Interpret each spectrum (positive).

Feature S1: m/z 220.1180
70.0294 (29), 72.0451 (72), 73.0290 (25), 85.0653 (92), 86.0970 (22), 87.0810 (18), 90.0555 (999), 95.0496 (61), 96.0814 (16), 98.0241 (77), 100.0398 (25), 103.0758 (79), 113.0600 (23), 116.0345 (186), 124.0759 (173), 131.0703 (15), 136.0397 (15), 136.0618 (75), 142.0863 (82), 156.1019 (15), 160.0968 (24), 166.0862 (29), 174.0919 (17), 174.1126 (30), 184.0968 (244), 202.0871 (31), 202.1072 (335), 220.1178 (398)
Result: Neutral formula C9H17NO5 ([M+H]+); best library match pantothenic acid, SMILES CC(C)(CO)C(O)C(=O)NCCC(=O)O. Compound class: Organic oxygen compounds > Organooxygen compounds. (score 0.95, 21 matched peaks). Retention time: 6.8 min.
Peaks: 70.0294 C3H4NO+; 72.0451 C3H6NO+; 73.0290 C3H5O2+; 85.0653 C5H9O+; 86.0970 C5H12N+; 87.0810 C5H11O+; 90.0555 C3H8NO2+; 95.0496 C6H7O+; 98.0241 C4H4NO2+; 100.0398 C4H6NO2+; 103.0758 C5H11O2+; 113.0600 C6H9O2+; 116.0345 C4H6NO3+; 124.0759 C7H10NO+ loss of C2H8O4; 131.0703 C6H11O3+ loss of C3H7NO2; 142.0863 C7H12NO2+ loss of C2H6O3; 156.1019 C8H14NO2+ loss of CH2O2 + H2O; 160.0968 C7H14NO3+ loss of C2H4O2; 166.0862 C9H12NO2+ loss of 3 H2O; 174.1126 C8H16NO3+ loss of CH2O2; 184.0968 C9H14NO3+ loss of 2 H2O; 202.1072 C9H16NO4+ loss of H2O; 220.1178 precursor

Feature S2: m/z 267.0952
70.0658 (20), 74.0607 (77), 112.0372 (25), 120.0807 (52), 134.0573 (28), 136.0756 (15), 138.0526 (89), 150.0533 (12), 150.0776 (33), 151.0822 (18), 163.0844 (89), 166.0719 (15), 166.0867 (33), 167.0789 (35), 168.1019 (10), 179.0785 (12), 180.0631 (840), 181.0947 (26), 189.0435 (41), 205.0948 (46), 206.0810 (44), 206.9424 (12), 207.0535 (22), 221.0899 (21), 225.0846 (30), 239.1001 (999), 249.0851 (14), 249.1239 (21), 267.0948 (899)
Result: Likely formula C10H16N2O5 ([M+Na]+, ion C10H16N2NaO5+). Likely class: Carboxylic acids and derivatives. Another ion of the same compound would help confirm this. Confidence 0.91. Retention time: 6.8 min.
Peaks: 74.0607 C3H8NO+; 120.0807 C8H10N+; 138.0526 C5H9NNaO2+; 163.0844 C7H12N2NaO+; 180.0631 C7H11NNaO3+ loss of C3H5NO2; 205.0948 C9H14N2NaO2+ loss of CH2O3; 239.1001 C9H16N2NaO4+ loss of CO; 267.0948 precursor

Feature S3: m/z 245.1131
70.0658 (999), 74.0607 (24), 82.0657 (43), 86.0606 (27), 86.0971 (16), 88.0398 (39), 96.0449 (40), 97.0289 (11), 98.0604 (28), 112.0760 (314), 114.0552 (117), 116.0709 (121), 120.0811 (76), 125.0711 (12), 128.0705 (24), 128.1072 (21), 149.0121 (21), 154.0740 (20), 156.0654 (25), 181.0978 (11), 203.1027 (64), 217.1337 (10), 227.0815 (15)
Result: Likely formula C10H16N2O5 ([M+H]+, ion C10H17N2O5+). Likely class: Carboxylic acids and derivatives. Confidence 0.97. Retention time: 6.9 min.
Chance of each structure for C10H16N2O5 [M+H]+: 9% CC(=O)N1CCCC1C(=O)NC(CO)C(=O)O (in silico); 3% Prolylglutamic acid, O=C(O)CCC(NC(=O)C1CCCN1)C(=O)O; 88% something else
Peaks: 70.0658 C4H8N+; 82.0657 C5H8N+; 96.0449 C5H6NO+; 112.0760 C6H10NO+; 114.0552 C5H8NO2+; 116.0709 C5H10NO2+; 120.0811 C8H10N+; 203.1027 C8H15N2O4+ loss of C2H2O

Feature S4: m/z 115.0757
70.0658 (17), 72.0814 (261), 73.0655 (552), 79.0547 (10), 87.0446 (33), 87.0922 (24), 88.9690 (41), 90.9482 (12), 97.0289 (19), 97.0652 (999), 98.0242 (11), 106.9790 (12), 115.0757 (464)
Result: Likely formula C6H10O2 ([M+H]+, ion C6H11O2+). Confidence 0.96. Retention time: 7.0 min.
Chance of each structure for C6H10O2 [M+H]+: 18% 5-Hexanolide, CC1CCCC(=O)O1; 8% 3-hexenoic acid, CCC=CCC(=O)O; 4% Hexane-2,5-dione, CC(=O)CCC(C)=O; 3% 4-ethyl-4-methyloxetan-2-one, CCC1(C)CC(=O)O1; 3% Gamma-Caprolactone, CCC1CCC(=O)O1; 64% something else
Peaks: 73.0655 C4H9O+ loss of C2H2O; 97.0652 C6H9O+ loss of H2O; 115.0757 precursor

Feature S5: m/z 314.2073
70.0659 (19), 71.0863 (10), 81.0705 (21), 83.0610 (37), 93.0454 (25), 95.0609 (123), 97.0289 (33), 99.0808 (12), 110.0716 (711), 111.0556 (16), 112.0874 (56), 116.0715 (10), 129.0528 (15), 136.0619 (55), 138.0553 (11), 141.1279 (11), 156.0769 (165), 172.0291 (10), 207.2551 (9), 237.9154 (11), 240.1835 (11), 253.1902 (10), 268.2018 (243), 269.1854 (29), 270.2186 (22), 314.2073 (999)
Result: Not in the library, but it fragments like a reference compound (CCCCCC(CC)NC(Cc1cnc[nH]1)C(=O)O) offset by +46.0055 = +CH2O2. That gives C15H27N3O4 ([M+H]+). Treat the relationship as a lead only. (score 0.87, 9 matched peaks). Retention time: 7.0 min.
Peaks: 71.0863 C5H11+; 83.0610 C4H7N2+; 93.0454 C5H5N2+; 95.0609 C5H7N2+; 110.0716 C5H8N3+; 112.0874 C5H10N3+; 156.0769 C6H10N3O2+; 268.2018 C14H26N3O2+ loss of CH2O2; 270.2186 C14H28N3O2+ loss of CO2; 314.2073 precursor

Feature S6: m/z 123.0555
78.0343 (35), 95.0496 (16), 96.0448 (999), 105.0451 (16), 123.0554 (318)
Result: Likely formula C6H6N2O ([M+H]+, ion C6H7N2O+). Likely class: Pyridines and derivatives. Confidence 0.99. Retention time: 7.0 min.
Chance of each structure for C6H6N2O [M+H]+: 13% Nicotinamide, NC(=O)c1cccnc1; 11% Picolinamide, NC(=O)c1ccccn1; 76% something else
Peaks: 96.0448 C5H6NO+ loss of HCN; 123.0554 precursor

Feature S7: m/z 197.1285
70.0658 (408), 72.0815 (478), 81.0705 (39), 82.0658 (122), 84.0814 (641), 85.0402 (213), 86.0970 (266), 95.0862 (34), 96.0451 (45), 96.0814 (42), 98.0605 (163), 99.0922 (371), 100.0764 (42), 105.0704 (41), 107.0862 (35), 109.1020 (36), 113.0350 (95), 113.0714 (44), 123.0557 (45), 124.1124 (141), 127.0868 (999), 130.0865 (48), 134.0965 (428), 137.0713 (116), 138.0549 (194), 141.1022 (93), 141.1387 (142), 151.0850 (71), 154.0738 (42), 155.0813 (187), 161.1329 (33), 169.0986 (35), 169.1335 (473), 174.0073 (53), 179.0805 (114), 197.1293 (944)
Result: The ion is C10H17N2O2+. Confidence 0.99. Retention time: 7.0 min.
Peaks: 70.0658 C4H8N+; 72.0815 C4H10N+; 82.0658 C5H8N+; 84.0814 C5H10N+; 85.0402 C3H5N2O+; 86.0970 C5H12N+; 96.0451 C5H6NO+; 96.0814 C6H10N+; 98.0605 C5H8NO+ loss of C5H9NO; 99.0922 C5H11N2+ loss of C5H6O2; 100.0764 C5H10NO+ loss of C5H7NO; 105.0704 C8H9+ loss of C2H8N2O2; 113.0350 C4H5N2O2+ loss of C6H12; 113.0714 C5H9N2O+ loss of C5H8O; 123.0557 C6H7N2O+ loss of C4H10O; 124.1124 C8H14N+ loss of C2H3NO2; 127.0868 C6H11N2O+ loss of C4H6O; 130.0865 C6H12NO2+ loss of C4H5N; 134.0965 C9H12N+ loss of CH5NO2; 137.0713 C7H9N2O+ loss of C3H8O; 138.0549 C7H8NO2+ loss of C3H9N; 141.1022 C7H13N2O+ loss of C3H4O; 141.1387 C8H17N2+ loss of C2O2; 155.0813 C7H11N2O2+ loss of C3H6; 169.1335 C9H17N2O+ loss of CO; 197.1293 precursor

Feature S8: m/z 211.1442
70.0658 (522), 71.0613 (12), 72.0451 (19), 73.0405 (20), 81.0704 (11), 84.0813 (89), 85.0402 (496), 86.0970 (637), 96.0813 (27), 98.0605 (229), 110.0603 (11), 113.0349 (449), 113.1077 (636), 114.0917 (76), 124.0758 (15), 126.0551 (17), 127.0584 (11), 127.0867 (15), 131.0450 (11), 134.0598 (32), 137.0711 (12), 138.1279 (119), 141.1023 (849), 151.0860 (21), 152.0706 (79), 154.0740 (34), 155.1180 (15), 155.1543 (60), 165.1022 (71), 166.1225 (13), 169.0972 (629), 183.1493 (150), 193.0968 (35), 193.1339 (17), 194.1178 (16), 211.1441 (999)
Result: The ion is C11H19N2O2+. Likely class: Carboxylic acids and derivatives. Confidence 1.00. Retention time: 7.2 min.
Peaks: 70.0658 C4H8N+; 84.0813 C5H10N+; 85.0402 C3H5N2O+; 86.0970 C5H12N+; 98.0605 C5H8NO+; 113.0349 C4H5N2O2+ loss of C7H14; 113.1077 C6H13N2+ loss of C5H6O2; 114.0917 C6H12NO+ loss of C5H7NO; 138.1279 C9H16N+ loss of C2H3NO2; 141.1023 C7H13N2O+ loss of C4H6O; 152.0706 C8H10NO2+ loss of C3H9N; 155.1543 C9H19N2+ loss of C2O2; 165.1022 C9H13N2O+ loss of C2H6O; 169.0972 C8H13N2O2+ loss of C3H6; 183.1493 C10H19N2O+ loss of CO; 211.1441 precursor

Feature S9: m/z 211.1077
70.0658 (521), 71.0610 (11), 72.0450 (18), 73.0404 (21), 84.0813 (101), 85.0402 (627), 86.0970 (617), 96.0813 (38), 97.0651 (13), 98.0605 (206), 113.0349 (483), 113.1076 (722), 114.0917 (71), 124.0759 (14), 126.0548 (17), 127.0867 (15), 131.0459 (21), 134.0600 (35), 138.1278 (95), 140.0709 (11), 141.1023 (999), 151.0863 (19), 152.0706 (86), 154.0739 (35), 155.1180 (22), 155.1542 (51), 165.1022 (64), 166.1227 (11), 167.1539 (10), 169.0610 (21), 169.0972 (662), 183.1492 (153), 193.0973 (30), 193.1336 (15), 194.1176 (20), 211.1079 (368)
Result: The ion is C10H15N2O3+. Likely class: Carboxylic acids and derivatives. Confidence 0.99. Retention time: 7.2 min.
Peaks: 70.0658 C4H8N+; 84.0813 C5H10N+; 85.0402 C3H5N2O+; 86.0970 C5H12N+; 98.0605 C5H8NO+; 113.0349 C4H5N2O2+ loss of C6H10O; 113.1076 C6H13N2+ loss of C4H2O3; 114.0917 C6H12NO+ loss of C4H3NO2; 141.1023 C7H13N2O+ loss of C3H2O2; 152.0706 C8H10NO2+ loss of C2H5NO; 165.1022 C9H13N2O+ loss of CH2O2; 169.0972 C8H13N2O2+ loss of C2H2O; 211.1079 precursor

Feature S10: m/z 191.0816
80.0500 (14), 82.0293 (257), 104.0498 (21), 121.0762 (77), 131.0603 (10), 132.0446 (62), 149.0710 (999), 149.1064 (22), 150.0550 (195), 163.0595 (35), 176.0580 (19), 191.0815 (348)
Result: The ion is C10H11N2O2+. Confidence 0.99. Retention time: 7.2 min.
Peaks: 82.0293 C4H4NO+; 121.0762 C7H9N2+ loss of C3H2O2; 132.0446 C8H6NO+ loss of C2H5NO; 149.0710 C8H9N2O+ loss of C2H2O; 150.0550 C8H8NO2+ loss of C2H3N; 191.0815 precursor

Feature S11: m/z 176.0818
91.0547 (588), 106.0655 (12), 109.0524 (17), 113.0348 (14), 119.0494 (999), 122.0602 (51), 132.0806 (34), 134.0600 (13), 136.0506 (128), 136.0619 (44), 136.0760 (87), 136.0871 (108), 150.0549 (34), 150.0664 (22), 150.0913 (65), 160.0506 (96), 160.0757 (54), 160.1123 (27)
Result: The ion is C9H10N3O+. Confidence 0.98. Retention time: 7.2 min.
Peaks: 91.0547 C7H7+ loss of C2H3N3O; 119.0494 C8H7O+ loss of CH3N3; 122.0602 C7H8NO+ loss of C2H2N2; 136.0506 C6H6N3O+ loss of C3H4; 136.0760 C8H10NO+ loss of CN2; 160.0506 C8H6N3O+ loss of CH4

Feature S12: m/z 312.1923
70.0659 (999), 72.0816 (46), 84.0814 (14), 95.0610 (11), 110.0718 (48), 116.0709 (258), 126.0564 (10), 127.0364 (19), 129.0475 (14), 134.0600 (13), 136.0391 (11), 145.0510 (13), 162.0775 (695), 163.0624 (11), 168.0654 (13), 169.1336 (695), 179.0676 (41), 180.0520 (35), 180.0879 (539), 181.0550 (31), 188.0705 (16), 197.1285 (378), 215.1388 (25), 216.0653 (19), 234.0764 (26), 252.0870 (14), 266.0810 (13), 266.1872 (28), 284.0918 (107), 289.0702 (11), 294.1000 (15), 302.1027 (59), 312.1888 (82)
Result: Likely formula C15H25N3O4 ([M+H]+, ion C15H26N3O4+). Likely class: Carboxylic acids and derivatives. Confidence 0.98. Retention time: 7.3 min.
Chance of each structure for C15H25N3O4 [M+H]+: 48% Pro-Val-Pro, CC(C)C(NC(=O)C1CCCN1)C(=O)N1CCCC1C(=O)O; 52% something else
Peaks: 70.0659 C4H8N+; 72.0816 C4H10N+; 110.0718 C5H8N3+; 116.0709 C5H10NO2+; 169.1336 C9H17N2O+; 197.1285 C10H17N2O2+; 312.1888 precursor

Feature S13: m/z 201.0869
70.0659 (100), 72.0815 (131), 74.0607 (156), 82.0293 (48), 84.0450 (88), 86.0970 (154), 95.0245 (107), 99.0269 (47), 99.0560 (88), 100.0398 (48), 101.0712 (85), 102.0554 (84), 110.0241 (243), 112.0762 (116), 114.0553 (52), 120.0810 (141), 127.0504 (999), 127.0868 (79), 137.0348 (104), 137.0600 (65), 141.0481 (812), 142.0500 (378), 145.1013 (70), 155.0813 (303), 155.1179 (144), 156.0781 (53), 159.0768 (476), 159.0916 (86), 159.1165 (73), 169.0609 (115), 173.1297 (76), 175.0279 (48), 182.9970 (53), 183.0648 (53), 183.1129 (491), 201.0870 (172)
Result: The ion is C8H13N2O4+. Confidence 0.98. Retention time: 7.3 min.
Peaks: 70.0659 C4H8N+; 72.0815 C4H10N+; 74.0607 C3H8NO+; 82.0293 C4H4NO+; 84.0450 C4H6NO+; 86.0970 C5H12N+; 95.0245 C4H3N2O+; 99.0560 C4H7N2O+; 100.0398 C4H6NO2+; 101.0712 C4H9N2O+; 102.0554 C4H8NO2+ loss of C4H5NO2; 110.0241 C5H4NO2+ loss of C3H9NO2; 112.0762 C6H10NO+ loss of C2H3NO3; 114.0553 C5H8NO2+ loss of C3H5NO2; 127.0504 C5H7N2O2+ loss of C3H6O2; 127.0868 C6H11N2O+ loss of C2H2O3; 137.0348 C6H5N2O2+ loss of C2H8O2; 155.0813 C7H11N2O2+ loss of CH2O2; 159.0768 C6H11N2O3+ loss of C2H2O; 169.0609 C7H9N2O3+ loss of CH4O; 201.0870 precursor

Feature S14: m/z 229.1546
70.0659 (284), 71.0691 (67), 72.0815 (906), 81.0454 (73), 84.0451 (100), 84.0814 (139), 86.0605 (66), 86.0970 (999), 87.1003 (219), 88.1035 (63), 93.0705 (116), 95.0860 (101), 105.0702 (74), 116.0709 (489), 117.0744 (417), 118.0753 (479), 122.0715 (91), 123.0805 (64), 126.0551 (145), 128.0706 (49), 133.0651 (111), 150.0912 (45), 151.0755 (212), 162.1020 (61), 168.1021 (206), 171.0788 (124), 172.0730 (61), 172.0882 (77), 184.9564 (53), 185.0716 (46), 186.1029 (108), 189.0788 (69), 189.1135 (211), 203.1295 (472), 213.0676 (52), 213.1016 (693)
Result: Likely formula C11H20N2O3 ([M+H]+, ion C11H21N2O3+). Likely class: Carboxylic acids and derivatives. Confidence 0.93. Retention time: 7.3 min.
Peaks: 70.0659 C4H8N+; 72.0815 C4H10N+; 81.0454 C4H5N2+; 84.0451 C4H6NO+; 84.0814 C5H10N+; 86.0605 C4H8NO+; 86.0970 C5H12N+; 93.0705 C7H9+; 95.0860 C7H11+; 105.0702 C8H9+; 116.0709 C5H10NO2+; 123.0805 C8H11O+; 126.0551 C6H8NO2+; 128.0706 C6H10NO2+; 133.0651 C9H9O+ loss of C2H12N2O2; 150.0912 C9H12NO+ loss of C2H9NO2; 151.0755 C9H11O2+ loss of C2H10N2O; 168.1021 C9H14NO2+ loss of C2H7NO

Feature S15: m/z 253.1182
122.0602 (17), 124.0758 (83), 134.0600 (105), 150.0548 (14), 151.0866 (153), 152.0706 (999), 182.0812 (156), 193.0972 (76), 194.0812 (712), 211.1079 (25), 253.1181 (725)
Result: Likely formula C12H16N2O4 ([M+H]+, ion C12H17N2O4+). Likely class: Pyridines and derivatives. Confidence 0.97. Retention time: 7.3 min.
Chance of each structure for C12H16N2O4 [M+H]+: 20% CC(=O)NCc1c(COC(C)=O)cnc(C)c1O (in silico); 3% CC(=O)NCc1c(CO)cnc(C)c1OC(C)=O; 77% something else
Peaks: 124.0758 C7H10NO+; 134.0600 C8H8NO+; 151.0866 C8H11N2O+; 152.0706 C8H10NO2+; 182.0812 C9H12NO3+ loss of C3H5NO; 193.0972 C10H13N2O2+ loss of C2H4O2; 194.0812 C10H12NO3+ loss of C2H5NO; 253.1181 precursor

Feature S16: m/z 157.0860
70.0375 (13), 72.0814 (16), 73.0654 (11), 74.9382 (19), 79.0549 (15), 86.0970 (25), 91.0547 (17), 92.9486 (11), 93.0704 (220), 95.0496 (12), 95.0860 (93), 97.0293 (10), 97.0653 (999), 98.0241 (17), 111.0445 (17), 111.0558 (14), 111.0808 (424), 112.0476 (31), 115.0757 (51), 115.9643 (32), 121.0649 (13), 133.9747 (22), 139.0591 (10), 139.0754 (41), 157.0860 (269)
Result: The ion is C8H13O3+. Confidence 1.00. Retention time: 7.4 min.
Peaks: 93.0704 C7H9+ loss of CH2O2 + H2O; 95.0860 C7H11+ loss of CH2O3; 97.0653 C6H9O+ loss of C2H4O2; 111.0808 C7H11O+ loss of CH2O2; 115.0757 C6H11O2+ loss of C2H2O; 139.0754 C8H11O2+ loss of H2O; 157.0860 precursor

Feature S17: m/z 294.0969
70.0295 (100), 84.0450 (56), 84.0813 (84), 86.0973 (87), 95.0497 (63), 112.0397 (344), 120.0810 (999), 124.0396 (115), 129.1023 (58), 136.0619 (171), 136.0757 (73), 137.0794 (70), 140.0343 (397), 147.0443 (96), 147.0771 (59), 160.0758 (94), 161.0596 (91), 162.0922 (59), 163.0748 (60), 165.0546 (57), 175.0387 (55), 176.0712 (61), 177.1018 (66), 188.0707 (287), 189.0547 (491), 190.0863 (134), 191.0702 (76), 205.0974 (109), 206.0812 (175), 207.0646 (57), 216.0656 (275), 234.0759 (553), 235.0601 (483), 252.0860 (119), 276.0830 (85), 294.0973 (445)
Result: Ion formula probably C14H16NO6+. Confidence 0.89. Retention time: 7.4 min.
Peaks: 70.0295 C3H4NO+; 84.0450 C4H6NO+; 84.0813 C5H10N+; 95.0497 C6H7O+; 112.0397 C5H6NO2+; 120.0810 C8H10N+; 124.0396 C6H6NO2+; 136.0757 C8H10NO+; 140.0343 C6H6NO3+; 147.0443 C9H7O2+; 160.0758 C10H10NO+; 161.0596 C10H9O2+; 162.0922 C10H12NO+; 163.0748 C10H11O2+; 165.0546 C9H9O3+; 175.0387 C10H7O3+; 176.0712 C10H10NO2+; 188.0707 C11H10NO2+; 189.0547 C11H9O3+; 190.0863 C11H12NO2+; 191.0702 C11H11O3+; 206.0812 C11H12NO3+ loss of C3H4O3; 207.0646 C11H11O4+ loss of C3H5NO2; 216.0656 C12H10NO3+ loss of C2H6O3; 234.0759 C12H12NO4+ loss of C2H4O2; 235.0601 C12H11O5+ loss of C2H5NO; 294.0973 precursor

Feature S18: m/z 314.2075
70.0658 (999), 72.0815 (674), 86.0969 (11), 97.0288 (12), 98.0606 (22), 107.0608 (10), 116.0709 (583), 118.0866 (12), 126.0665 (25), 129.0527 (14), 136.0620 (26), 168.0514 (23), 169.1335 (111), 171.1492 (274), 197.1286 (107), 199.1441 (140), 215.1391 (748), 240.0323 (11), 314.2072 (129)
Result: Likely formula C15H27N3O4 ([M+H]+, ion C15H28N3O4+). Confidence 0.97. Retention time: 7.4 min.
Chance of each structure for C15H27N3O4 [M+H]+: 22% Val-Pro-Val, CC(C)C(N)C(=O)N1CCCC1C(=O)NC(C(=O)O)C(C)C; 8% Pro-Val-Val, CC(C)C(NC(=O)C(NC(=O)C1CCCN1)C(C)C)C(=O)O; 6% Val-Val-Pro, CC(C)C(N)C(=O)NC(C(=O)N1CCCC1C(=O)O)C(C)C; 64% something else
Peaks: 70.0658 C4H8N+; 72.0815 C4H10N+; 116.0709 C5H10NO2+; 169.1335 C9H17N2O+; 171.1492 C9H19N2O+; 197.1286 C10H17N2O2+; 199.1441 C10H19N2O2+; 215.1391 C10H19N2O3+ loss of C5H9NO; 314.2072 precursor

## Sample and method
Organism or sample type: Streptomyces sp. 11-1-2
MS platform: Q Exactive
Sample metadata: material: agar culture ethyl acetate extract; strain: 11-1-2; time: 14 days; medium: yeast extract-malt extract-starch agar; genotype: wild type
Project: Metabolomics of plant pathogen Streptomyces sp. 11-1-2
Keywords: Streptomyces, Phytotoxin, Plant pathogen, metabolomics
